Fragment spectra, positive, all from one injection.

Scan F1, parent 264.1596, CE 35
70.0648 7 C4H8N+
88.0753 53 C4H10NO+
109.0644 7 C7H9O+
121.0644 28 C8H9O+
128.1066 28 C7H14NO+
149.0957 100 C10H13O+
264.1591 15 precursor
The ion is C15H22NO3+. Class: Organooxygen compounds. Confidence 1.00. Observed at 13.6 min.

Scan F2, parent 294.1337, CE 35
72.0441 24 C3H6NO+
73.0281 15 C3H5O2+
84.0804 8 C5H10N+
121.0643 21 C8H9O+
130.0858 27 C6H12NO2+
149.0956 100 C10H13O+
248.1275 11 C14H18NO3+ (loss of CH2O2)
Ion C15H20NO5+, likely [M+H]+ of C15H19NO5; structure open. Confidence 0.97. Observed at 13.6 min.

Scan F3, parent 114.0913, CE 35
41.0384 12 C3H5+ (loss of C3H7NO)
43.0541 6 C3H7+ (loss of C3H5NO)
44.0129 17 CH2NO+ (loss of C5H10)
44.0493 100 C2H6N+ (loss of C4H6O)
55.0540 10 C4H7+ (loss of C2H5NO)
56.0774 4
69.0696 10 C5H9+ (loss of CH3NO)
79.0540 17 C6H7+ (loss of H2O + NH3)
96.0807 7 C6H10N+ (loss of H2O)
98.1249 5
103.1008 4
105.0199 5
114.0909 64 precursor
The ion is C6H12NO+. Class: Lactams. Confidence 1.00. Observed at 13.6 min.

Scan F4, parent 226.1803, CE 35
42.9060 14
43.0177 14 C2H3O+
45.9029 18
55.0540 94 C4H7+
57.0697 31 C4H9+
67.0540 68 C5H7+
69.0697 33 C5H9+
79.0539 52 C6H7+
81.0695 100 C6H9+
83.0852 50 C6H11+
91.0539 84 C7H7+
93.0696 56 C7H9+
95.0851 82 C7H11+
97.1007 16 C7H13+
107.0853 57 C8H11+
109.1008 23 C8H13+
121.1008 18 C9H13+
131.0852 21 C10H11+ (loss of C3H13NO2)
163.1477 18 C12H19+ (loss of CH5NO2)
166.9596 13
173.1216 15
The ion is C13H24NO2+. Confidence 1.00. Observed at 13.5 min.

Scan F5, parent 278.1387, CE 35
56.0493 5 C3H6N+
84.0804 23 C5H10N+
100.0390 11 C4H6NO2+
101.0467 6
102.0545 12 C4H8NO2+
109.0643 7 C7H9O+
114.0909 82 C6H12NO+
121.0643 49 C8H9O+
142.0858 100 C7H12NO2+
149.0957 99 C10H13O+
159.0801 6 C11H11O+
170.0806 22 C8H12NO3+
177.0905 11 C11H13O2+
222.1487 4 C13H20NO2+ (loss of C2O2)
278.1383 11 precursor
Ion C15H20NO4+, likely [M+H]+ of C15H19NO4; structure open. Class: Carboxylic acids and derivatives. Confidence 0.97. Observed at 13.6 min.

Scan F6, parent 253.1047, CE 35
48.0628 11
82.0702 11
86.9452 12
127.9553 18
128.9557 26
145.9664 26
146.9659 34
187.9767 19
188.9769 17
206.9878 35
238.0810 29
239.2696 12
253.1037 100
Unassigned. Observed at 13.6 min.

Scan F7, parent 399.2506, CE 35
55.0540 47 C4H7+
57.0696 86 C4H9+
59.0489 6 C3H7O+
83.0852 40 C6H11+
87.0435 4 C4H7O2+
98.9838 24 H4O4P+
101.0958 17 C6H13O+
124.9994 4 C2H6O4P+
143.0100 14 C2H8O5P+
199.0725 100 C6H16O5P+
299.1613 34 C12H28O6P+
399.2488 5 precursor
[M+H]+ of C18H39O7P: Tri(butoxyethyl)phosphate, CCCCOCCOP(=O)(OCCOCCCC)OCCOCCCC, or an isomer much like it. Class: Organic phosphoric acids and derivatives. Confidence 0.96. Observed at 13.5 min.
Candidates for C18H39O7P [M+H]+, with the chance of each: 0.48 Tri(butoxyethyl)phosphate, CCCCOCCOP(=O)(OCCOCCCC)OCCOCCCC; 0.52 other

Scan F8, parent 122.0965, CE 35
41.0385 4 C3H5+ (loss of C5H7N)
51.9922 4
53.0385 5 C4H5+ (loss of C4H7N)
53.0697 4
56.0493 8 C3H6N+ (loss of C5H6)
57.0334 3
68.9546 4
79.0226 4
79.0538 17 C6H7+ (loss of C2H5N)
81.0445 5
81.0698 4 C6H9+ (loss of C2H3N)
106.0648 6 C7H8N+ (loss of CH4)
107.0726 6 C7H9N+•
122.0960 100 precursor
Ion C8H12N+, likely [M+H]+ of C8H11N; structure open. Confidence 0.94. Observed at 13.5 min.
Candidates for C8H11N [M+H]+, with the chance of each: 0.41 2,4,6-Trimethylpyridine, Cc1cc(C)nc(C)c1; 0.11 2,3,6-trimethylpyridine, Cc1ccc(C)c(C)n1; 0.48 other

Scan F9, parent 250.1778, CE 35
88.0756 54 C4H10NO+
97.9559 36
102.0912 43 C5H12NO+
135.0800 100 C9H11O+
143.9716 69
169.0424 39
The ion is C13H25NNaO2+. This ion alone may not settle the call. Confidence 0.98. Observed at 13.5 min.

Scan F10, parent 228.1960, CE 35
43.0177 11 C2H3O+
55.0540 49 C4H7+
57.0698 6 C4H9+
60.0442 10 C2H6NO+
67.0540 62 C5H7+
69.0695 22 C5H9+
71.0488 7 C4H7O+
79.0538 9 C6H7+
81.0696 58 C6H9+
83.0852 33 C6H11+
85.9451 9
93.0696 13 C7H9+
95.0852 100 C7H11+
97.1007 15 C7H13+
109.1007 48 C8H13+
121.9022 6
127.9557 12
133.1010 7 C10H13+ (loss of C3H13NO2)
145.9661 17
175.1475 8 C13H19+ (loss of 2 H2O + NH3)
187.9184 6
205.9870 9
The ion is C13H26NO2+. Confidence 1.00. Observed at 13.6 min.
Candidates for C13H25NO2 [M+H]+, with the chance of each: 0.17 13-aminotridec-8-enoic acid, NCCCCC=CCCCCCCC(=O)O; 0.17 12-oxotridecanamide, CC(=O)CCCCCCCCCCC(N)=O; 0.66 other

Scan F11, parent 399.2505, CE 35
55.0540 48 C4H7+
57.0696 92 C4H9+
59.0489 5 C3H7O+
83.0852 39 C6H11+
98.9838 19 H4O4P+
101.0958 20 C6H13O+
124.9995 7 C2H6O4P+
143.0100 12 C2H8O5P+
199.0725 100 C6H16O5P+
299.1613 31 C12H28O6P+
399.2484 6 precursor
[M+H]+ of C18H39O7P: Tri(butoxyethyl)phosphate, CCCCOCCOP(=O)(OCCOCCCC)OCCOCCCC, or an isomer much like it. Confidence 0.96. Observed at 13.6 min.
Candidates for C18H39O7P [M+H]+, with the chance of each: 0.48 Tri(butoxyethyl)phosphate, CCCCOCCOP(=O)(OCCOCCCC)OCCOCCCC; 0.52 other

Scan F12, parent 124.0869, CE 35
42.0337 83 C2H4N+ (loss of C4H6N2)
66.0337 7 C4H4N+ (loss of C2H6N2)
80.0493 5 C5H6N+ (loss of CH4N2)
81.0462 4
83.0600 42 C4H7N2+ (loss of C2H3N)
107.0602 4 C6H7N2+ (loss of NH3)
124.0865 100 precursor
The ion is C6H10N3+. Confidence 0.98. Observed at 13.5 min.

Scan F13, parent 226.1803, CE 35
43.0540 16 C3H7+
45.0332 16 C2H5O+
53.0418 15
55.0540 78 C4H7+
57.0697 31 C4H9+
67.0539 62 C5H7+
69.0695 48 C5H9+
79.0539 58 C6H7+
81.0695 100 C6H9+
83.0851 29 C6H11+
91.0538 57 C7H7+
93.0695 51 C7H9+
95.0851 75 C7H11+
96.0806 12 C6H10N+
97.1009 19 C7H13+
106.0096 13
107.0850 45 C8H11+
109.1007 16 C8H13+
131.0851 26 C10H11+ (loss of C3H13NO2)
180.1740 14 C12H22N+ (loss of CH2O2)
The ion is C13H24NO2+. Confidence 1.00. Observed at 13.6 min.

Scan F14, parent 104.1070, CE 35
44.0492 13 C2H6N+ (loss of C3H8O)
45.0333 27 C2H5O+ (loss of C3H9N)
45.0571 6
58.0649 20 C3H8N+ dimethyliminium
59.0726 4
60.0805 56 C3H10N+ protonated trimethylamine
104.1066 100 precursor
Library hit: Choline; C5H14NO; [M]+; C[N+](C)(C)CCO. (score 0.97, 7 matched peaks). Observed at 13.6 min.

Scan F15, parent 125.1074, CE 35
41.0384 7 C3H5+ (loss of C4H8N2)
42.0336 12 C2H4N+ (loss of C5H9N)
56.0493 2 C3H6N+ (loss of C4H7N)
57.0696 30 C4H9+ (loss of C3H4N2)
69.0444 48 C3H5N2+ (loss of C4H8)
82.0523 2
83.0600 3 C4H7N2+ (loss of C3H6)
84.0441 5
95.0600 9 C5H7N2+ (loss of C2H6)
107.0602 3
109.0756 25 C6H9N2+ (loss of CH4)
110.0834 28
125.1068 100 precursor
The ion is C7H13N2+. Class: Azoles. Confidence 1.00. Observed at 13.6 min.

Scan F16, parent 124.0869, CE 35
42.0336 100 C2H4N+ (loss of C4H6N2)
47.0453 4
83.0600 52 C4H7N2+ (loss of C2H3N)
124.0863 99 precursor
The ion is C6H10N3+. Class: Organonitrogen compounds. Confidence 1.00. Observed at 13.6 min.

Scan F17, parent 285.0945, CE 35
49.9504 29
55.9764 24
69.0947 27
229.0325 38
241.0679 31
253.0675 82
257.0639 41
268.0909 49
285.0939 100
Not annotated. Observed at 13.5 min.

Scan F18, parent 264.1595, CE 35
63.9937 12 C4O+•
88.0754 32 C4H10NO+
96.0582 11
102.0909 16 C5H12NO+
109.0647 13 C7H9O+
121.0644 23 C8H9O+
128.1064 19 C7H14NO+
149.0958 100 C10H13O+
150.0990 26
151.1022 26
172.7935 14
Ion C15H22NO3+, likely [M+H]+ of C15H21NO3; structure open. Confidence 0.97. Observed at 13.6 min.
Candidates for C15H21NO3 [M+H]+, with the chance of each: 0.06 2-(4-methoxyphenyl)-2-methyl-1-morpholin-4-ylpropan-1-one, COc1ccc(C(C)(C)C(=O)N2CCOCC2)cc1; 0.04 1-(4-methoxyphenyl)-2-methyl-2-morpholin-4-ylpropan-1-one, COc1ccc(C(=O)C(C)(C)N2CCOCC2)cc1; 0.03 2-(2-methoxyphenyl)-2-methyl-1-morpholin-4-ylpropan-1-one, COc1ccccc1C(C)(C)C(=O)N1CCOCC1; 0.87 other

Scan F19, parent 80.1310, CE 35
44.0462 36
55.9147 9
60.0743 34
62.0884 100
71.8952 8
Unassigned. Observed at 13.6 min.

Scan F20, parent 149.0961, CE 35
41.0385 11 C3H5+
42.9035 4
65.0383 13 C5H5+ (loss of C5H8O)
68.8979 4
77.0383 8 C6H5+ (loss of C4H8O)
78.0461 9
79.0539 6 C6H7+ (loss of C4H6O)
91.0538 69 C7H7+ (loss of C3H6O)
93.0698 9 C7H9+ (loss of C3H4O)
94.0410 14 C6H6O+•
95.0488 25 C6H7O+ (loss of C4H6)
105.0331 13 C7H5O+ (loss of C3H8)
105.0695 6 C8H9+ (loss of C2H4O)
109.0643 37 C7H9O+ (loss of C3H4)
121.0643 100 C8H9O+ (loss of C2H4)
149.0957 56 precursor
The ion is C10H13O+. Confidence 1.00. Observed at 13.6 min.

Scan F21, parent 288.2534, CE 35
57.0696 10 C4H9+
70.0648 19 C4H8N+
88.0753 76 C4H10NO+
106.0858 100 C4H12NO2+
227.1997 8 C14H27O2+ (loss of C2H7NO)
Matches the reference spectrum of Lauryl diethanolamide. Formula C16H33NO3, ion [M+H]+, structure CCCCCCCCCCCC(=O)N(CCO)CCO. Chain, branch and double-bond positions are not determined. Observed at 13.6 min.

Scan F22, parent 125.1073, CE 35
41.0384 6 C3H5+ (loss of C4H8N2)
42.0336 12 C2H4N+ (loss of C5H9N)
57.0696 23 C4H9+ (loss of C3H4N2)
69.0444 54 C3H5N2+ (loss of C4H8)
83.0602 4 C4H7N2+ (loss of C3H6)
84.0440 7
95.0600 9 C5H7N2+ (loss of C2H6)
107.0600 2
109.0756 27 C6H9N2+ (loss of CH4)
110.0834 25
125.1069 100 precursor
The ion is C7H13N2+. Confidence 1.00. Observed at 13.5 min.

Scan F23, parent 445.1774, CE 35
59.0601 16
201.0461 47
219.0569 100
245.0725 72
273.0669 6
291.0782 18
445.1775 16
Not annotated. Observed at 13.6 min.

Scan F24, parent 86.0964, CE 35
42.0337 16 C2H4N+ (loss of C3H8)
44.0493 13 C2H6N+ (loss of C3H6)
45.9166 7
56.0492 73 C3H6N+ (loss of C2H6)
58.0648 9 C3H8N+ (loss of C2H4)
71.0726 99
86.0961 100 precursor
The ion is C5H12N+. Possibly formed in the source. Confidence 1.00. Observed at 13.6 min.

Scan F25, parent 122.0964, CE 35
44.9101 3
47.9759 3
53.0383 5 C4H5+ (loss of C4H7N)
56.0492 5 C3H6N+ (loss of C5H6)
62.9332 3
79.0538 21 C6H7+ (loss of C2H5N)
80.9475 6
81.0695 5 C6H9+ (loss of C2H3N)
87.9650 3
107.0725 5 C7H9N+•
122.0959 100 precursor
Ion C8H12N+, likely [M+H]+ of C8H11N; structure open. Class: Pyridines and derivatives. Confidence 0.94. Observed at 13.6 min.
Candidates for C8H11N [M+H]+, with the chance of each: 0.41 2,4,6-Trimethylpyridine, Cc1cc(C)nc(C)c1; 0.11 2,3,6-trimethylpyridine, Cc1ccc(C)c(C)n1; 0.48 other

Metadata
Sample origin: Homo sapiens
Mass spectrometer: Thermo Orbitrap Fusion Lumos Tribrid
Clinical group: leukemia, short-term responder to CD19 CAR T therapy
Method: HILIC positive
Material: bone marrow serum
Treatment: CD19 CAR T cell therapy
Time: day 28 after CAR T infusion
This injection: outcome: Short term responders
Dataset: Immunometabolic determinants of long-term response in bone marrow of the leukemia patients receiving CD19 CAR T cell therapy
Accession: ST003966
